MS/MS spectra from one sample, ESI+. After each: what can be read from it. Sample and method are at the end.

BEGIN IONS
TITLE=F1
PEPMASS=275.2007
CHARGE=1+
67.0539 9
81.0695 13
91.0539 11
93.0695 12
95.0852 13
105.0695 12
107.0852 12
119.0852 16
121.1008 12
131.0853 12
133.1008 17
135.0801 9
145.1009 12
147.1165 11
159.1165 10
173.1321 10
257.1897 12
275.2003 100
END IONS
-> Composition C18H27O2+; not identified further. Class: Fatty Acyls. Confidence 1.00. Retention 629 s.
Assigned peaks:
67.0539 C5H7+
81.0695 C6H9+
91.0539 C7H7+
93.0695 C7H9+
95.0852 C7H11+
105.0695 C8H9+
107.0852 C8H11+
119.0852 C9H11+
121.1008 C9H13+
131.0853 C10H11+
133.1008 C10H13+
135.0801 C9H11O+
145.1009 C11H13+
147.1165 C11H15+
159.1165 C12H15+
173.1321 C13H17+
257.1897 C18H25O+ loss of H2O
275.2003 C18H27O2+ (precursor)

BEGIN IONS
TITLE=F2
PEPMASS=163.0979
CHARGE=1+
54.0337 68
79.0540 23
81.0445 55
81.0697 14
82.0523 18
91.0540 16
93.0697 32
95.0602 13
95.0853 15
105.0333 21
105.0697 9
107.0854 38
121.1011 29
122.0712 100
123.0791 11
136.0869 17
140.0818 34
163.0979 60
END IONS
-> Composition C8H11N4+; not identified further. Confidence 1.00. Retention 630 s.
Assigned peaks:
54.0337 C3H4N+
79.0540 C6H7+ loss of C2H4N4
81.0445 C4H5N2+ loss of C4H6N2
81.0697 C6H9+ loss of C2H2N4
95.0602 C5H7N2+ loss of C3H4N2
122.0712 C6H8N3+ loss of C2H3N
123.0791 C6H9N3+•
136.0869 C7H10N3+ loss of HCN
163.0979 C8H11N4+ (precursor)

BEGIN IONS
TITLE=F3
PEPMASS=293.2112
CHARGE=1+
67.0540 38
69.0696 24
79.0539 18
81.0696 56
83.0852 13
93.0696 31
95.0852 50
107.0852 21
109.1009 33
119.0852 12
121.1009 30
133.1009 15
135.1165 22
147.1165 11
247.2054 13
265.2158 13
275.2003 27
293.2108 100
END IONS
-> Composition C18H29O3+; not identified further. Class: Fatty Acyls. Confidence 1.00. Retention 631 s.
Assigned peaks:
67.0540 C5H7+
69.0696 C5H9+
79.0539 C6H7+
81.0696 C6H9+
83.0852 C6H11+
93.0696 C7H9+
95.0852 C7H11+
107.0852 C8H11+
109.1009 C8H13+
119.0852 C9H11+
121.1009 C9H13+
133.1009 C10H13+
135.1165 C10H15+
147.1165 C11H15+
247.2054 C17H27O+ loss of CH2O2
265.2158 C17H29O2+ loss of CO
275.2003 C18H27O2+ loss of H2O
293.2108 C18H29O3+ (precursor)

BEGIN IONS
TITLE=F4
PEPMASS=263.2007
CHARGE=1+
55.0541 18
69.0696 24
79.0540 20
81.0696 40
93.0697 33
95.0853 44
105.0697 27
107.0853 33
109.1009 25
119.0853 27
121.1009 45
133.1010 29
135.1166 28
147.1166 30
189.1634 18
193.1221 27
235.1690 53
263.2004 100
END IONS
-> Composition C17H27O2+; not identified further. Confidence 1.00. Retention 635 s.
Assigned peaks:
55.0541 C4H7+
69.0696 C5H9+
79.0540 C6H7+
81.0696 C6H9+
93.0697 C7H9+
95.0853 C7H11+
105.0697 C8H9+
107.0853 C8H11+
109.1009 C8H13+
119.0853 C9H11+
121.1009 C9H13+
133.1010 C10H13+
135.1166 C10H15+
147.1166 C11H15+
189.1634 C14H21+ loss of C3H6O2
193.1221 C12H17O2+ loss of C5H10
235.1690 C15H23O2+ loss of C2H4
263.2004 C17H27O2+ (precursor)

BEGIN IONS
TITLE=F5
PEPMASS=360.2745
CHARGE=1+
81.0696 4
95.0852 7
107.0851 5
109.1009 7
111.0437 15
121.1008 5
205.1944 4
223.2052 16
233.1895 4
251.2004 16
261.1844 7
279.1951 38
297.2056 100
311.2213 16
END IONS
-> Likely formula C19H34O5 ([M+NH4]+, ion C19H38NO5+). Confidence 0.95. Retention 635 s.
Assigned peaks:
81.0696 C6H9+
95.0852 C7H11+
107.0851 C8H11+
109.1009 C8H13+
111.0437 C6H7O2+
121.1008 C9H13+
223.2052 C15H27O+
233.1895 C16H25O+
251.2004 C16H27O2+
261.1844 C17H25O2+ loss of C2H13NO3
279.1951 C17H27O3+ loss of C2H11NO2
297.2056 C17H29O4+ loss of C2H9NO
311.2213 C18H31O4+ loss of CH7NO

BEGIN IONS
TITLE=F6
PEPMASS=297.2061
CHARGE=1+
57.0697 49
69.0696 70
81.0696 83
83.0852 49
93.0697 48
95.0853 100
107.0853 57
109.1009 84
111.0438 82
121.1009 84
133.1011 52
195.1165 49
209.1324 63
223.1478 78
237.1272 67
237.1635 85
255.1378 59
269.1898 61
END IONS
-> Composition C17H29O4+; not identified further. Confidence 0.90. Retention 636 s.
Assigned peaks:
57.0697 C4H9+
69.0696 C5H9+
81.0696 C6H9+
83.0852 C6H11+
93.0697 C7H9+
95.0853 C7H11+
107.0853 C8H11+
109.1009 C8H13+
111.0438 C6H7O2+
121.1009 C9H13+
133.1011 C10H13+
195.1165 C15H15+
209.1324 C16H17+ loss of CH12O4

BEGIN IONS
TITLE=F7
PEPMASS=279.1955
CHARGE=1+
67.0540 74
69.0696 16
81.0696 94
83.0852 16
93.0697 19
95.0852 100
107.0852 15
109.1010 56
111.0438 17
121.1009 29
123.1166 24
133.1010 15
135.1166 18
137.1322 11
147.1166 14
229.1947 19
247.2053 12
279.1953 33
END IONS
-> Composition C17H27O3+; not identified further. Confidence 0.99. Retention 636 s.
Assigned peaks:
67.0540 C5H7+
69.0696 C5H9+
81.0696 C6H9+
83.0852 C6H11+
93.0697 C7H9+
95.0852 C7H11+
107.0852 C8H11+
109.1010 C8H13+
111.0438 C6H7O2+
121.1009 C9H13+
123.1166 C9H15+
133.1010 C10H13+
135.1166 C10H15+
137.1322 C10H17+
147.1166 C11H15+
279.1953 C17H27O3+ (precursor)

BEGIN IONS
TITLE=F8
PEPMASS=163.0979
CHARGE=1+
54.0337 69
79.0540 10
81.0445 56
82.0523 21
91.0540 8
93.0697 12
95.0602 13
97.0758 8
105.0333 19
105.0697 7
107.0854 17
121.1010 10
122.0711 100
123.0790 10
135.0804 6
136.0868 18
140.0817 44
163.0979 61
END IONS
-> Composition C8H11N4+; not identified further. Confidence 1.00. Retention 637 s.
Assigned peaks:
54.0337 C3H4N+
79.0540 C6H7+ loss of C2H4N4
81.0445 C4H5N2+ loss of C4H6N2
95.0602 C5H7N2+ loss of C3H4N2
97.0758 C5H9N2+ loss of C3H2N2
122.0711 C6H8N3+ loss of C2H3N
136.0868 C7H10N3+ loss of HCN
163.0979 C8H11N4+ (precursor)

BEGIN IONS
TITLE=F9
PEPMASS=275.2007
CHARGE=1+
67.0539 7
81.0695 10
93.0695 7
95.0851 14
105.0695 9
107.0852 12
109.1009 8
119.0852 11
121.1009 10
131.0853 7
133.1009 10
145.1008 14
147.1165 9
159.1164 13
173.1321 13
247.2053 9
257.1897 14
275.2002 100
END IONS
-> Composition C18H27O2+; not identified further. Confidence 1.00. Retention 637 s.
Assigned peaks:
67.0539 C5H7+
81.0695 C6H9+
93.0695 C7H9+
95.0851 C7H11+
105.0695 C8H9+
107.0852 C8H11+
109.1009 C8H13+
119.0852 C9H11+
121.1009 C9H13+
131.0853 C10H11+
133.1009 C10H13+
145.1008 C11H13+
147.1165 C11H15+
159.1164 C12H15+
173.1321 C13H17+
247.2053 C17H27O+ loss of CO
257.1897 C18H25O+ loss of H2O
275.2002 C18H27O2+ (precursor)

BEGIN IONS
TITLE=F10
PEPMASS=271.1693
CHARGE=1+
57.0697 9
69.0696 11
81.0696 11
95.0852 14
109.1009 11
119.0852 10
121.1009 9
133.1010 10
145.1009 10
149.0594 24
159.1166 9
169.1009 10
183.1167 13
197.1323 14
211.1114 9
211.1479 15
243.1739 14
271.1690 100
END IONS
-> Composition C18H23O2+; not identified further. Confidence 1.00. Retention 638 s.
Assigned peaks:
57.0697 C4H9+
69.0696 C5H9+
81.0696 C6H9+
95.0852 C7H11+
109.1009 C8H13+
119.0852 C9H11+
121.1009 C9H13+
133.1010 C10H13+
145.1009 C11H13+
149.0594 C9H9O2+
159.1166 C12H15+
169.1009 C13H13+
183.1167 C14H15+ loss of C4H8O2
197.1323 C15H17+ loss of C3H6O2
211.1114 C15H15O+ loss of C3H8O
211.1479 C16H19+ loss of C2H4O2
243.1739 C17H23O+ loss of CO
271.1690 C18H23O2+ (precursor)

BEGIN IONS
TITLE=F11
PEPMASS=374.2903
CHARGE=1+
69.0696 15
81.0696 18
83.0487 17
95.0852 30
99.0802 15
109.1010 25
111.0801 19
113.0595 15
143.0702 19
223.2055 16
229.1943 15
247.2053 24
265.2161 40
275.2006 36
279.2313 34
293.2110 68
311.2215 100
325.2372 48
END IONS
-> Composition C20H40NO5+; not identified further. Confidence 1.00. Retention 638 s.
Assigned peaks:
69.0696 C5H9+
81.0696 C6H9+
83.0487 C5H7O+
95.0852 C7H11+
99.0802 C6H11O+
109.1010 C8H13+
111.0801 C7H11O+
113.0595 C6H9O2+
143.0702 C7H11O3+
223.2055 C15H27O+
229.1943 C17H25+
247.2053 C17H27O+
265.2161 C17H29O2+
275.2006 C18H27O2+ loss of C2H13NO3
279.2313 C18H31O2+ loss of C2H9NO3
293.2110 C18H29O3+ loss of C2H11NO2
311.2215 C18H31O4+ loss of C2H9NO
325.2372 C19H33O4+ loss of CH7NO

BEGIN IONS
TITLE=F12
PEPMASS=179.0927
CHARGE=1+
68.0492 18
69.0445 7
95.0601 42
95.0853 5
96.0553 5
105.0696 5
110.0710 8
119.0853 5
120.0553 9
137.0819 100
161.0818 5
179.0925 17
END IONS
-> Composition C8H11N4O+; not identified further. Confidence 1.00. Retention 640 s.
Assigned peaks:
68.0492 C4H6N+
69.0445 C3H5N2+
95.0601 C5H7N2+ loss of C3H4N2O
96.0553 C4H6N3+ loss of C4H5NO
110.0710 C5H8N3+ loss of C3H3NO
120.0553 C6H6N3+ loss of C2H5NO
137.0819 C6H9N4+ loss of C2H2O
161.0818 C8H9N4+ loss of H2O
179.0925 C8H11N4O+ (precursor)

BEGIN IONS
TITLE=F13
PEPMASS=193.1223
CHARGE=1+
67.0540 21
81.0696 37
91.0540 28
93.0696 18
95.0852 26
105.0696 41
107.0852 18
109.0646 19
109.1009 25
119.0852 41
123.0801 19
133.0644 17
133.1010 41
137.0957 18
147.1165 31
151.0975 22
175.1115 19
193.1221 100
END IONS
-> Composition C12H17O2+; not identified further. Confidence 1.00. Retention 640 s.
Assigned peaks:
67.0540 C5H7+
81.0696 C6H9+
91.0540 C7H7+
93.0696 C7H9+
95.0852 C7H11+ loss of C5H6O2
105.0696 C8H9+ loss of C4H8O2
107.0852 C8H11+ loss of C4H6O2
109.0646 C7H9O+ loss of C5H8O
109.1009 C8H13+ loss of C4H4O2
119.0852 C9H11+ loss of C3H6O2
123.0801 C8H11O+ loss of C4H6O
133.0644 C9H9O+ loss of C3H8O
133.1010 C10H13+ loss of C2H4O2
137.0957 C9H13O+ loss of C3H4O
147.1165 C11H15+ loss of CH2O2
175.1115 C12H15O+ loss of H2O
193.1221 C12H17O2+ (precursor)

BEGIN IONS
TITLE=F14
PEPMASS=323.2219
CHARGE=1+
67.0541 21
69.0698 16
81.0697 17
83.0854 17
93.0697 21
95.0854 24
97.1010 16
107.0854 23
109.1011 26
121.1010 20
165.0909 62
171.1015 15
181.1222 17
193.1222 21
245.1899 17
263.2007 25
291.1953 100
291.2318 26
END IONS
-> Likely formula C19H30O4 ([M+H]+, ion C19H31O4+). Confidence 0.93. Retention 640 s.
Assigned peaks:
67.0541 C5H7+
69.0698 C5H9+
81.0697 C6H9+
83.0854 C6H11+
93.0697 C7H9+
95.0854 C7H11+
97.1010 C7H13+
107.0854 C8H11+
109.1011 C8H13+
121.1010 C9H13+
165.0909 C10H13O2+
171.1015 C9H15O3+
181.1222 C11H17O2+
193.1222 C12H17O2+
245.1899 C17H25O+ loss of C2H6O3
263.2007 C17H27O2+ loss of C2H4O2
291.1953 C18H27O3+ loss of CH4O

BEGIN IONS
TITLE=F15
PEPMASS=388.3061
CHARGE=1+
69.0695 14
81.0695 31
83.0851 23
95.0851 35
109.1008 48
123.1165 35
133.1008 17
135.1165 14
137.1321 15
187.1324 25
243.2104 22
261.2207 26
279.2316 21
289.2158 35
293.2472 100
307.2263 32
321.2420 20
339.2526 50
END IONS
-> Composition C21H42NO5+; not identified further. Class: Fatty Acyls. Confidence 1.00. Retention 641 s.
Assigned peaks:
69.0695 C5H9+
81.0695 C6H9+
83.0851 C6H11+
95.0851 C7H11+
109.1008 C8H13+
123.1165 C9H15+
133.1008 C10H13+
135.1165 C10H15+
137.1321 C10H17+
187.1324 C10H19O3+
243.2104 C18H27+
261.2207 C18H29O+
279.2316 C18H31O2+
289.2158 C19H29O2+ loss of C2H13NO3
293.2472 C19H33O2+ loss of C2H9NO3
307.2263 C19H31O3+ loss of C2H11NO2
321.2420 C20H33O3+ loss of CH9NO2
339.2526 C20H35O4+ loss of CH7NO

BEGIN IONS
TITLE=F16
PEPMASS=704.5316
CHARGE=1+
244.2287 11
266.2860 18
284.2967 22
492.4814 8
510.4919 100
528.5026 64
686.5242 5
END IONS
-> Not annotated. Retention 641 s.

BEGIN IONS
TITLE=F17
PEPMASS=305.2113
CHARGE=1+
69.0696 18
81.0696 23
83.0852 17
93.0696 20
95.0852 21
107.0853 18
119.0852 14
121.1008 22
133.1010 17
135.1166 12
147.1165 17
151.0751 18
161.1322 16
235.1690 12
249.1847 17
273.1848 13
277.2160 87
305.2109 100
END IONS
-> Composition C19H29O3+; not identified further. Confidence 1.00. Retention 641 s.
Assigned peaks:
69.0696 C5H9+
81.0696 C6H9+
83.0852 C6H11+
93.0696 C7H9+
95.0852 C7H11+
107.0853 C8H11+
119.0852 C9H11+
121.1008 C9H13+
133.1010 C10H13+
135.1166 C10H15+
147.1165 C11H15+
151.0751 C9H11O2+
161.1322 C12H17+
235.1690 C15H23O2+ loss of C4H6O
249.1847 C16H25O2+ loss of C3H4O
273.1848 C18H25O2+ loss of CH4O
277.2160 C18H29O2+ loss of CO
305.2109 C19H29O3+ (precursor)

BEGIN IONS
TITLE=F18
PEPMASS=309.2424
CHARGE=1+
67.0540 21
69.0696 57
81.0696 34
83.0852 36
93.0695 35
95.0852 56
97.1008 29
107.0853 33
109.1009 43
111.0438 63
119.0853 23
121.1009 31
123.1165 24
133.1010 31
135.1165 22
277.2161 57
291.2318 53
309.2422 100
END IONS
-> Composition C19H33O3+; not identified further. Confidence 0.99. Retention 642 s.
Assigned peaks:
67.0540 C5H7+
69.0696 C5H9+
81.0696 C6H9+
83.0852 C6H11+
93.0695 C7H9+
95.0852 C7H11+
97.1008 C7H13+
107.0853 C8H11+
109.1009 C8H13+
111.0438 C6H7O2+
119.0853 C9H11+
121.1009 C9H13+
123.1165 C9H15+
133.1010 C10H13+
135.1165 C10H15+
277.2161 C18H29O2+ loss of CH4O
291.2318 C19H31O2+ loss of H2O
309.2422 C19H33O3+ (precursor)

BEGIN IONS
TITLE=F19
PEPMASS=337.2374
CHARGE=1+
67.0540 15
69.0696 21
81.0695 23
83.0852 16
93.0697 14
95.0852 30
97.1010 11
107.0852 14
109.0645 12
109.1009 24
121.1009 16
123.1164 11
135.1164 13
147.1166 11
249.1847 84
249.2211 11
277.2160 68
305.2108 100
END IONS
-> Composition C20H33O4+; not identified further. Confidence 1.00. Retention 642 s.
Assigned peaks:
67.0540 C5H7+
69.0696 C5H9+
81.0695 C6H9+
83.0852 C6H11+
93.0697 C7H9+
95.0852 C7H11+
97.1010 C7H13+
107.0852 C8H11+
109.0645 C7H9O+
109.1009 C8H13+
121.1009 C9H13+
123.1164 C9H15+
135.1164 C10H15+
147.1166 C11H15+
249.1847 C16H25O2+ loss of C4H8O2
249.2211 C17H29O+ loss of C3H4O3
277.2160 C18H29O2+ loss of C2H4O2
305.2108 C19H29O3+ loss of CH4O

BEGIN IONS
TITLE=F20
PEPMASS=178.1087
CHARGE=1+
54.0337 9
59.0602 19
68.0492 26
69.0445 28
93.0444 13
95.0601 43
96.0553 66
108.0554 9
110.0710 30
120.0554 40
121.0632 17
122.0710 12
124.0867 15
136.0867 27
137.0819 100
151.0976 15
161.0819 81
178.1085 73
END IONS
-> Composition C8H12N5+; not identified further. Confidence 1.00. Retention 642 s.
Assigned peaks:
54.0337 C3H4N+
59.0602 C2H7N2+
68.0492 C4H6N+
69.0445 C3H5N2+
93.0444 C5H5N2+ loss of C3H7N3
95.0601 C5H7N2+ loss of C3H5N3
96.0553 C4H6N3+ loss of C4H6N2
108.0554 C5H6N3+ loss of C3H6N2
110.0710 C5H8N3+ loss of C3H4N2
120.0554 C6H6N3+ loss of C2H6N2
121.0632 C6H7N3+•
122.0710 C6H8N3+ loss of C2H4N2
124.0867 C6H10N3+ loss of C2H2N2
136.0867 C7H10N3+ loss of CH2N2
137.0819 C6H9N4+ loss of C2H3N
151.0976 C7H11N4+ loss of HCN
161.0819 C8H9N4+ loss of NH3
178.1085 C8H12N5+ (precursor)

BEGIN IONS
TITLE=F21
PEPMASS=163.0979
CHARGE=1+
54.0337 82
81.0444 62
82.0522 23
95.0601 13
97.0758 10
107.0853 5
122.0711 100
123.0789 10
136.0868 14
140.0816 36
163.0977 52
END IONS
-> Composition C8H11N4+; not identified further. Confidence 1.00. Retention 643 s.
Assigned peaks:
54.0337 C3H4N+
81.0444 C4H5N2+ loss of C4H6N2
95.0601 C5H7N2+ loss of C3H4N2
97.0758 C5H9N2+ loss of C3H2N2
122.0711 C6H8N3+ loss of C2H3N
136.0868 C7H10N3+ loss of HCN
163.0977 C8H11N4+ (precursor)

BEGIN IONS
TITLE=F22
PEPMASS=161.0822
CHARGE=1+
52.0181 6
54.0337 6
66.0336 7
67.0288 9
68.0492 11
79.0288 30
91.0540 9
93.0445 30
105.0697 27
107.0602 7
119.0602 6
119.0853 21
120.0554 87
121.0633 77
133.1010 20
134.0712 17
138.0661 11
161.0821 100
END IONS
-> Composition C8H9N4+; not identified further. Confidence 1.00. Retention 643 s.
Assigned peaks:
52.0181 C3H2N+
54.0337 C3H4N+
66.0336 C4H4N+ loss of C4H5N3
67.0288 C3H3N2+ loss of C5H6N2
68.0492 C4H6N+ loss of C4H3N3
79.0288 C4H3N2+ loss of C4H6N2
93.0445 C5H5N2+ loss of C3H4N2
107.0602 C6H7N2+ loss of C2H2N2
119.0602 C7H7N2+ loss of CH2N2
120.0554 C6H6N3+ loss of C2H3N
121.0633 C6H7N3+•
134.0712 C7H8N3+ loss of HCN
161.0821 C8H9N4+ (precursor)

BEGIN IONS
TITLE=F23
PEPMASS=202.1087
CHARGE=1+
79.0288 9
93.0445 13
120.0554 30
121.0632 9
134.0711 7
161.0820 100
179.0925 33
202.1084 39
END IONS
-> Composition C10H12N5+; not identified further. Confidence 0.99. Retention 643 s.
Assigned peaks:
79.0288 C4H3N2+
93.0445 C5H5N2+
120.0554 C6H6N3+ loss of C4H6N2
134.0711 C7H8N3+ loss of C3H4N2
161.0820 C8H9N4+ loss of C2H3N
202.1084 C10H12N5+ (precursor)

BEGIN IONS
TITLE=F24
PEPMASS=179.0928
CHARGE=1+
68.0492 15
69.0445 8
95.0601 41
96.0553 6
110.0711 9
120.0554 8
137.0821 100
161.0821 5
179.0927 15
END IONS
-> Composition C8H11N4O+; not identified further. Confidence 1.00. Retention 646 s.
Assigned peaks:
68.0492 C4H6N+
69.0445 C3H5N2+
95.0601 C5H7N2+ loss of C3H4N2O
96.0553 C4H6N3+ loss of C4H5NO
110.0711 C5H8N3+ loss of C3H3NO
120.0554 C6H6N3+ loss of C2H5NO
137.0821 C6H9N4+ loss of C2H2O
161.0821 C8H9N4+ loss of H2O
179.0927 C8H11N4O+ (precursor)

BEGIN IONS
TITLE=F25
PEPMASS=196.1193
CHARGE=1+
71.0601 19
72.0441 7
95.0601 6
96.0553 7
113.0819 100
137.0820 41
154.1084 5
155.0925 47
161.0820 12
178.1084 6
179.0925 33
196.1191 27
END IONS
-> Composition C8H14N5O+; not identified further. Confidence 0.99. Retention 647 s.
Assigned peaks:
71.0601 C3H7N2+
72.0441 C3H6NO+
95.0601 C5H7N2+
96.0553 C4H6N3+
113.0819 C4H9N4+ loss of C4H5NO
137.0820 C6H9N4+ loss of C2H5NO
154.1084 C6H12N5+ loss of C2H2O
155.0925 C6H11N4O+ loss of C2H3N
161.0820 C8H9N4+ loss of H2O + NH3
178.1084 C8H12N5+ loss of H2O
179.0925 C8H11N4O+ loss of NH3
196.1191 C8H14N5O+ (precursor)

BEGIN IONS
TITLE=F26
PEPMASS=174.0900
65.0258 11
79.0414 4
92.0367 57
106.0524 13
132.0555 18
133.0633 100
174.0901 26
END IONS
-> Unassigned. Retention 647 s.

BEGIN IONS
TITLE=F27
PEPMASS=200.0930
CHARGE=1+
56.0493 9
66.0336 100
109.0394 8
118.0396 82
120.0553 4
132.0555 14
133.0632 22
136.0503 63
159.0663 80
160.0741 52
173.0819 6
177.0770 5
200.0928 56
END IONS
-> Composition C10H10N5+; not identified further. Confidence 1.00. Retention 648 s.
Assigned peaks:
56.0493 C3H6N+
66.0336 C4H4N+
118.0396 C6H4N3+ loss of C4H6N2
120.0553 C6H6N3+ loss of C4H4N2
132.0555 C7H6N3+ loss of C3H4N2
133.0632 C7H7N3+•
159.0663 C8H7N4+ loss of C2H3N
160.0741 C8H8N4+•
173.0819 C9H9N4+ loss of HCN
200.0928 C10H10N5+ (precursor)

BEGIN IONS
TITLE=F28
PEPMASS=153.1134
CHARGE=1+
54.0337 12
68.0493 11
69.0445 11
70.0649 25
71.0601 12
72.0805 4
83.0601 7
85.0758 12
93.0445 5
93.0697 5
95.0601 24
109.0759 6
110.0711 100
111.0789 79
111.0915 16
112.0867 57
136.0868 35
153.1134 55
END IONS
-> Composition C7H13N4+; not identified further. Confidence 1.00. Retention 649 s.
Assigned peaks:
54.0337 C3H4N+ loss of C4H9N3
68.0493 C4H6N+ loss of C3H7N3
69.0445 C3H5N2+ loss of C4H8N2
70.0649 C4H8N+ loss of C3H5N3
71.0601 C3H7N2+ loss of C4H6N2
72.0805 C4H10N+ loss of C3H3N3
83.0601 C4H7N2+ loss of C3H6N2
85.0758 C4H9N2+ loss of C3H4N2
93.0445 C5H5N2+ loss of C2H8N2
95.0601 C5H7N2+ loss of C2H6N2
109.0759 C6H9N2+ loss of CH4N2
110.0711 C5H8N3+ loss of C2H5N
111.0915 C6H11N2+ loss of CH2N2
112.0867 C5H10N3+ loss of C2H3N
136.0868 C7H10N3+ loss of NH3
153.1134 C7H13N4+ (precursor)

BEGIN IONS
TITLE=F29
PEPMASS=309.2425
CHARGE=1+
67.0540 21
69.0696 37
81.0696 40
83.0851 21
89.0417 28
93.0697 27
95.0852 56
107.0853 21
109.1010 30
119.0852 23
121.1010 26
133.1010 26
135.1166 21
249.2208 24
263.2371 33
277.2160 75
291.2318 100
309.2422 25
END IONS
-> Composition C19H33O3+; not identified further. Confidence 1.00. Retention 650 s.
Assigned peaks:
67.0540 C5H7+
69.0696 C5H9+
81.0696 C6H9+
83.0851 C6H11+
93.0697 C7H9+
95.0852 C7H11+
107.0853 C8H11+
109.1010 C8H13+
119.0852 C9H11+
121.1010 C9H13+
133.1010 C10H13+
135.1166 C10H15+
249.2208 C17H29O+ loss of C2H4O2
263.2371 C18H31O+ loss of CH2O2
277.2160 C18H29O2+ loss of CH4O
291.2318 C19H31O2+ loss of H2O
309.2422 C19H33O3+ (precursor)

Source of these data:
Mass spectrometer: Orbitrap Fusion Lumos
Preparation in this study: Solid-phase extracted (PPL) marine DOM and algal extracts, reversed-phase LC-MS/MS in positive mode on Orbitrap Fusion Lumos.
This injection: material: marine dissolved organic matter; method: positive mode, MS2, Orbitrap Fusion Lumos
Data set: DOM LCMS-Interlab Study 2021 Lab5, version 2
